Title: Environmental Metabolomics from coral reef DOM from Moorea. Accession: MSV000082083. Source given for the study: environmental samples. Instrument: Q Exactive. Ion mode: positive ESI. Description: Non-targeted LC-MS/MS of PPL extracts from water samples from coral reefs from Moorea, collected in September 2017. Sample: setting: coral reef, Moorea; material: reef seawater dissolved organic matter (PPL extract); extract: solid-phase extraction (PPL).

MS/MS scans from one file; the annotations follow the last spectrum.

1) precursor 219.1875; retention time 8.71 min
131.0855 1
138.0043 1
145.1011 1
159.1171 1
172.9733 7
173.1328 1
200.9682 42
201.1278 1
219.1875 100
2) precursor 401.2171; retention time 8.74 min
83.0493 10 C5H7O+
101.0598 43 C5H9O2+
111.0441 74 C6H7O2+
129.0547 83 C6H9O3+
147.0653 54 C6H11O4+
183.1017 36 C10H15O3+
201.1122 100 C10H17O4+
255.1590 7 C14H23O4+
329.1597 3
401.2173 7 C20H33O8+ (precursor)
3) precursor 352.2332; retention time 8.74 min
83.0858 3
89.0599 5 C4H9O2+
99.0442 21 C5H7O2+
101.0599 26 C5H9O2+
101.0962 8 C6H13O+
117.0546 3
129.0102 2
129.0547 36 C6H9O3+
169.1223 3
171.1379 6 C10H19O2+
173.0811 100 C8H13O4+
189.1486 14 C10H21O3+
251.0468 3
317.1750 3
320.2301 16
334.2526 3
4) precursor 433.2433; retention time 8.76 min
83.0493 10 C5H7O+
97.0648 5 C6H9O+
101.0598 27 C5H9O2+
111.0441 100 C6H7O2+
115.0754 27 C6H11O2+
129.0546 51 C6H9O3+
143.0703 81 C7H11O3+
147.0652 14 C6H11O4+
161.0809 56 C7H13O4+
183.1016 21 C10H15O3+
201.1122 37 C10H17O4+
215.1280 89 C11H19O4+
5) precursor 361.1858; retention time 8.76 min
83.0493 11 C5H7O+
97.0649 8 C6H9O+
101.0598 20 C5H9O2+
111.0441 100 C6H7O2+
115.0754 41 C6H11O2+
129.0185 2
129.0547 61 C6H9O3+
143.0704 74 C7H11O3+
147.0652 18 C6H11O4+
161.0810 96 C7H13O4+
183.1017 25 C10H15O3+
201.1121 33 C10H17O4+
215.1281 98 C11H19O4+
6) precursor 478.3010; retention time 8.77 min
81.0700 10 C6H9+
93.0701 10 C7H9+
95.0855 12 C7H11+
101.0598 11 C5H9O2+
105.0702 10 C8H9+
107.0854 12 C8H11+
109.0651 9 C7H9O+
109.1011 10 C8H13+
111.0442 43 C6H7O2+
115.0754 16 C6H11O2+
119.0855 15 C9H11+
121.1013 10 C9H13+
123.0807 6 C8H11O+
129.0546 34 C6H9O3+
133.1011 10 C10H13+
143.0704 52 C7H11O3+
145.1008 6 C11H13+
147.0651 23 C6H11O4+
161.0810 85 C7H13O4+
163.0756 6 C10H11O2+
183.1022 20 C10H15O3+
201.1118 33 C10H17O4+
215.1279 100 C11H19O4+
233.1399 7
361.1854 27 C17H29O8+
443.1994 10
447.3475 14
478.3070 33 C23H44NO9+ (precursor)
7) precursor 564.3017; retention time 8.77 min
83.0492 3
101.0598 18 C5H9O2+
111.0441 36 C6H7O2+
129.0547 51 C6H9O3+
147.0653 37 C6H11O4+
183.1017 21 C10H15O3+
201.1122 100 C10H17O4+
255.1593 3
311.1486 4
329.1595 16 C16H25O7+
347.1701 3
383.2069 2
401.2173 22 C20H33O8+
447.3477 2
511.2575 2
529.2654 5 C26H41O11+ (loss of H2O + NH3)
8) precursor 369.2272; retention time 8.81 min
87.0441 60 C4H7O2+
89.0597 4 C4H9O2+
121.0648 68 C8H9O+
133.0860 4
161.0960 3
163.0754 18 C10H11O2+
177.1274 84 C12H17O+
207.1016 100 C12H15O3+
219.1380 4
263.1640 13 C16H23O3+
9) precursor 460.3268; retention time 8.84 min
81.0701 11 C6H9+
85.0285 37 C4H5O2+
87.0441 16 C4H7O2+
89.0598 100
93.0699 12 C7H9+
95.0856 8 C7H11+
111.1169 9 C8H15+
119.0856 10 C9H11+
121.0648 33 C8H9O+
133.0650 41 C9H9O+
133.0859 79
135.0804 15 C9H11O+
147.0803 28 C10H11O+
149.0963 12 C10H13O+
161.0963 15 C11H13O+
165.0917 12 C10H13O2+
175.1118 38 C12H15O+
177.1121 9
179.1068 9 C11H15O2+
205.0993 19
219.1379 24 C14H19O2+
231.1744 26 C16H23O+
263.1645 10
275.2005 35
319.2273 13
355.2133 17
369.2276 53
425.2894 77 C24H41O6+ (loss of H2O + NH3)
10) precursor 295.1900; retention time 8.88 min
81.0700 8 C6H9+
95.0855 4
107.0855 3
109.0648 5 C7H9O+
109.1013 2
111.0440 14 C6H7O2+
121.1011 4
125.0597 3
133.1012 3
135.0805 2
135.1168 5 C10H15+
137.0597 100 C8H9O2+
147.1168 6 C11H15+
149.0961 4 C10H13O+
151.0754 3
161.0961 6 C11H13O+
161.1324 3
163.1118 3
165.0911 3
175.1118 6 C12H15O+
179.1067 3
203.1795 9 C15H23+ (loss of C2H4O4)
213.1639 4
221.1903 3
231.1744 13 C16H23O+ (loss of CH2O2 + H2O)
249.1848 11 C16H25O2+ (loss of CH2O2)
277.1796 38 C17H25O3+ (loss of H2O)
295.1898 19 C17H27O4+ (precursor)
11) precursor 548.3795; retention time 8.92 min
87.0442 20 C4H7O2+
89.0598 100 C4H9O2+
91.0544 5 C7H7+
105.0699 7 C8H9+
119.0856 8 C9H11+
121.0649 11 C8H9O+
131.0703 8 C6H11O3+
133.0650 34 C9H9O+
133.0860 69 C6H13O3+
135.0806 7 C9H11O+
147.0805 21 C10H11O+
147.1171 5 C11H15+
159.0806 6 C11H11O+
161.0963 18 C11H13O+
173.0961 6 C12H13O+
175.1117 37 C12H15O+
177.1124 23 C8H17O4+
201.1278 8 C14H17O+
219.1382 28 C14H19O2+
231.1747 23 C16H23O+
263.1648 10 C16H23O3+
275.2003 23 C18H27O2+
319.2269 9
429.2445 5
443.2641 10
447.3473 8
457.2805 31
513.3425 29 C28H49O8+ (loss of H2O + NH3)
12) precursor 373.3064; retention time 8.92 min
81.0701 7 C6H9+
83.0493 5 C5H7O+
91.0542 5 C7H7+
93.0700 8 C7H9+
95.0857 9 C7H11+
105.0698 7 C8H9+
107.0856 7 C8H11+
109.1015 9 C8H13+
111.0441 8 C6H7O2+
115.0866 100 C5H11N2O+
119.0855 7 C9H11+
121.1011 6 C9H13+
130.0863 24 C6H12NO2+
133.1014 7 C10H13+
147.1142 6
157.1004 5 C12H13+
159.1169 6 C12H15+
161.0961 5 C11H13O+
172.0971 6 C8H14NO3+
187.0963 5 C9H15O4+
270.2435 8 C16H32NO2+
295.1677 6
323.2680 12
338.2677 7
341.2797 9 C19H37N2O3+ (loss of CH4O)
355.1928 8
355.2961 26 C20H39N2O3+ (loss of H2O)
356.2781 10
13) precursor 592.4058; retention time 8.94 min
87.0442 26 C4H7O2+
89.0598 100 C4H9O2+
119.0855 5 C9H11+
121.0649 12 C8H9O+
131.0703 12 C6H11O3+
133.0649 37 C9H9O+
133.0860 75 C6H13O3+
135.0802 5 C9H11O+
147.0804 17 C10H11O+
147.1168 5 C11H15+
159.0808 7 C11H11O+
161.0966 18 C11H13O+
173.0962 4 C12H13O+
175.0966 6 C8H15O4+
175.1115 32 C12H15O+
177.1123 22 C8H17O4+
191.1067 5 C12H15O2+
201.1272 8 C14H17O+
205.1219 6 C13H17O2+
219.1388 27 C14H19O2+
231.1749 17 C16H23O+
263.1633 7
275.2007 23 C18H27O2+
319.2266 5 C20H31O3+
447.3460 5 C28H47O4+
487.2911 6
501.3069 27
557.3677 13 C30H53O9+ (loss of H2O + NH3)
14) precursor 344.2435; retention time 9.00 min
81.0700 2
85.0286 5 C4H5O2+
93.0699 2
97.0648 4
99.0442 2
114.0914 100 C6H12NO+
121.1012 4 C9H13+
129.0546 6 C6H9O3+
129.0910 26 C7H13O2+
139.1118 3
146.1176 15 C7H16NO2+
273.1837 2
291.1953 3
312.2162 11 C17H30NO4+ (loss of CH4O)
327.1818 3
344.2429 9 C18H34NO5+ (precursor)
15) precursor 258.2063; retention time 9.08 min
81.0700 10 C6H9+
83.0856 8 C6H11+
93.0699 4 C7H9+
95.0855 8 C7H11+
97.0648 3
97.1011 6 C7H13+
107.0855 8 C8H11+
109.1012 2
111.0804 3
121.1011 7 C9H13+
124.1120 2
131.0855 2
135.1167 2
163.1481 23 C12H19+ (loss of C2H9NO3)
173.1325 9 C13H17+ (loss of CH11NO3)
180.1746 25 C12H22N+ (loss of C2H6O3)
181.1586 11 C12H21O+ (loss of C2H7NO2)
191.1430 2
198.1852 4 C12H24NO+ (loss of C2H4O2)
208.1695 5 C13H22NO+ (loss of CH6O2)
226.1802 100 C13H24NO2+ (loss of CH4O)
16) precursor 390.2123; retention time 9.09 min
83.0493 8 C5H7O+
85.0285 2
86.0965 2
95.0855 2
101.0598 14 C5H9O2+
111.0441 48 C6H7O2+
129.0546 19 C6H9O3+
141.0910 2
147.0652 5 C6H11O4+
169.0860 18 C9H13O3+
187.0965 97 C9H15O4+
227.1279 13 C12H19O4+
245.1383 9 C12H21O5+
373.1860 100 C18H29O8+ (loss of NH3)
17) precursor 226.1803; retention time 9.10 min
79.0545 8 C6H7+
81.0701 23 C6H9+
83.0857 27 C6H11+
84.9598 15
91.0541 9 C7H7+
93.0700 10 C7H9+
95.0856 22 C7H11+
97.0647 6 C6H9O+
97.1013 17 C7H13+
100.0753 4 C5H10NO+
107.0855 18 C8H11+
109.1013 7 C8H13+
111.0807 8 C7H11O+
121.1012 16 C9H13+
124.1126 7 C8H14N+
125.0958 5 C8H13O+
135.1167 5 C10H15+ (loss of C3H9NO2)
138.1277 6 C9H16N+ (loss of C4H8O2)
143.9970 6
162.0075 20
163.1483 34 C12H19+ (loss of CH5NO2)
173.1326 11 C13H17+ (loss of 2 H2O + NH3)
180.1748 68 C12H22N+ (loss of CH2O2)
181.1590 12 C12H21O+ (loss of CH3NO)
190.1600 6 C13H20N+ (loss of 2 H2O)
198.1854 8
208.1697 8 C13H22NO+ (loss of H2O)
226.1799 100 C13H24NO2+ (precursor)
18) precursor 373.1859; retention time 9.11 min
81.0701 3
83.0493 13 C5H7O+
85.0286 2
93.0702 2
95.0857 5 C7H11+
101.0598 23 C5H9O2+
105.0699 2
109.1009 2
111.0441 57 C6H7O2+
123.0801 4
129.0546 29 C6H9O3+
141.0912 3
147.0654 7 C6H11O4+
169.0861 17 C9H13O3+
187.0966 100 C9H15O4+
227.1276 11 C12H19O4+
245.1380 5 C12H21O5+
373.1907 37
19) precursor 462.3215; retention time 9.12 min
79.0545 12 C6H7+
81.0701 12 C6H9+
85.0285 70 C4H5O2+
91.0543 13 C7H7+
93.0700 13 C7H9+
95.0856 9 C7H11+
105.0700 10 C8H9+
107.0854 8 C8H11+
109.1014 6 C8H13+
117.0701 7 C9H9+
119.0855 12 C9H11+
121.1010 5 C9H13+
129.0702 4 C10H9+
131.0856 10 C10H11+
133.1012 12 C10H13+
135.0808 4 C9H11O+
144.1019 6 C7H14NO2+
145.1012 7 C11H13+
147.1174 4 C11H15+
157.0501 5 C7H9O4+
157.1014 4 C12H13+
159.1172 7 C12H15+
161.1328 4 C12H17+
171.1165 4 C13H15+
173.1333 5 C13H17+
444.3097 10
447.3464 4
462.3216 100 C27H44NO5+ (precursor)
20) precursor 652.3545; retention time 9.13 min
83.0493 10 C5H7O+
85.0285 3
95.0855 3
101.0597 20 C5H9O2+
111.0441 64 C6H7O2+
123.0804 3
129.0546 29 C6H9O3+
141.0909 3
147.0652 8 C6H11O4+
169.0860 28 C9H13O3+
187.0965 100 C9H15O4+
227.1279 23 C12H19O4+
245.1383 91 C12H21O5+
373.1859 32 C18H29O8+
413.2174 2
431.2278 18 C21H35O9+
559.2751 16 C27H43O12+ (loss of C3H11NO2)
617.3172 20 C30H49O13+ (loss of H2O + NH3)
21) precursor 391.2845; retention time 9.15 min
79.0543 2 C6H7+
81.0701 4 C6H9+
83.0492 2 C5H7O+
93.0700 3 C7H9+
95.0491 2 C6H7O+
95.0855 4 C7H11+
105.0698 3 C8H9+
107.0857 4 C8H11+
109.0647 2 C7H9O+
109.1011 2 C8H13+
111.0438 4 C6H7O2+
119.0858 3 C9H11+
121.1012 3 C9H13+
131.0854 3 C10H11+
133.1013 2 C10H13+
135.0802 2 C9H11O+
145.1015 4 C11H13+
149.0234 17 C8H5O3+
151.0757 2 C9H11O2+
157.1016 3 C12H13+
159.1167 3 C12H15+
165.0913 3 C10H13O2+
177.0908 2 C11H13O2+
187.0969 4 C9H15O4+
373.2057 3
373.2740 23 C24H37O3+ (loss of H2O)
374.1907 5
391.2856 100 C24H39O4+ (precursor)
22) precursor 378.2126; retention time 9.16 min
83.0492 3
97.0648 3
111.0440 29 C6H7O2+
115.0753 10 C6H11O2+
129.0545 9 C6H9O3+
143.0702 12 C7H11O3+
161.0808 6 C7H13O4+
169.0859 3
201.1120 100 C10H17O4+

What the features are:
1 (219.1875): Unknown.
2 (401.2171): Composition C20H33O8+; not identified further. Likely class: Carboxylic acids and derivatives. Estimated probability 1.00.
3 (352.2332): C16H34NO7+; most likely C16H30O7 as [M+NH4]+. No structure assigned. Estimated probability 0.96.
Possible structures for C16H30O7 [M+NH4]+ (probability): CCCCOCCOCCOCCOC(=O)CCCC(=O)OC (in silico): 18%; other: 82%
4 (433.2433): C21H37O9+; most likely C21H36O9 as [M+H]+. No structure assigned.
5 (361.1858): Composition C17H29O8+; not identified further. Possibly formed in the source.
6 (478.3010): C23H44NO9+; most likely C23H40O9 as [M+NH4]+. No structure assigned. Estimated probability 0.97.
7 (564.3017): C26H46NO12+; most likely C26H42O12 as [M+NH4]+. No structure assigned. Likely class: Carboxylic acids and derivatives. Estimated probability 0.98.
Possible structures for C26H42O12 [M+NH4]+ (probability): O=C(O)CCCCC(=O)OCCCCOC(=O)CCCCC(=O)OCCCCOC(=O)CCCCC(=O)O (in silico): 18%; other: 82%
8 (369.2272): Composition C20H33O6+; not identified further. Likely class: Benzene and substituted derivatives. Estimated probability 1.00.
9 (460.3268): C24H46NO7+; most likely C24H42O7 as [M+NH4]+. No structure assigned. Likely class: Benzene and substituted derivatives.
10 (295.1900): C17H27O4+; most likely C17H26O4 as [M+H]+. No structure assigned. Estimated probability 0.85.
11 (548.3795): C28H54NO9+; most likely C28H50O9 as [M+NH4]+. No structure assigned. Estimated probability 0.99.
12 (373.3064): C20H41N2O4+; most likely C20H40N2O4 as [M+H]+. No structure assigned. Likely class: Carboxylic acids and derivatives.
Possible structures for C20H40N2O4 [M+H]+ (probability): CCCCCCCCCCCCC(O)CC(=O)NC(CCCN)C(=O)O (in silico): 6%; other: 94%
13 (592.4058): C30H58NO10+; most likely C30H54O10 as [M+NH4]+. No structure assigned. Estimated probability 0.97.
14 (344.2435): C18H34NO5+; most likely C18H33NO5 as [M+H]+. No structure assigned. Likely class: Fatty Acyls.
Possible structures for C18H33NO5 [M+H]+ (probability): COC(=O)CCCCCCCCC(=O)NCCCCCC(=O)OC (in silico): 7%; O=C(O)CCCCCCCCCCC(=O)NCCCCCC(=O)O (in silico): 4%; other: 89%
15 (258.2063): Composition C14H28NO3+; not identified further. Likely class: Fatty Acyls. Estimated probability 1.00.
16 (390.2123): Composition C18H32NO8+; not identified further. Likely class: Carboxylic acids and derivatives. Estimated probability 1.00.
17 (226.1803): Level 3: related to the [M+H-H2O]+ ion of Brassylic acid, O=C(O)CCCCCCCCCCCC(=O)O, with +HN -O (-0.9840 Da). (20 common, 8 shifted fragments) Ion formula C13H24NO2+. The formula is firmer than the structure. Co-elutes with 15, which gives this ion as a fragment: possibly formed in the source.
18 (373.1859): Composition C18H29O8+; not identified further.
19 (462.3215): Composition C27H44NO5+; not identified further.
20 (652.3545): C30H54NO14+; most likely C30H50O14 as [M+NH4]+. No structure assigned. Likely class: Carboxylic acids and derivatives.
21 (391.2845): Composition C24H39O4+; not identified further.
22 (378.2126): C17H32NO8+; most likely C17H28O8 as [M+NH4]+. No structure assigned.
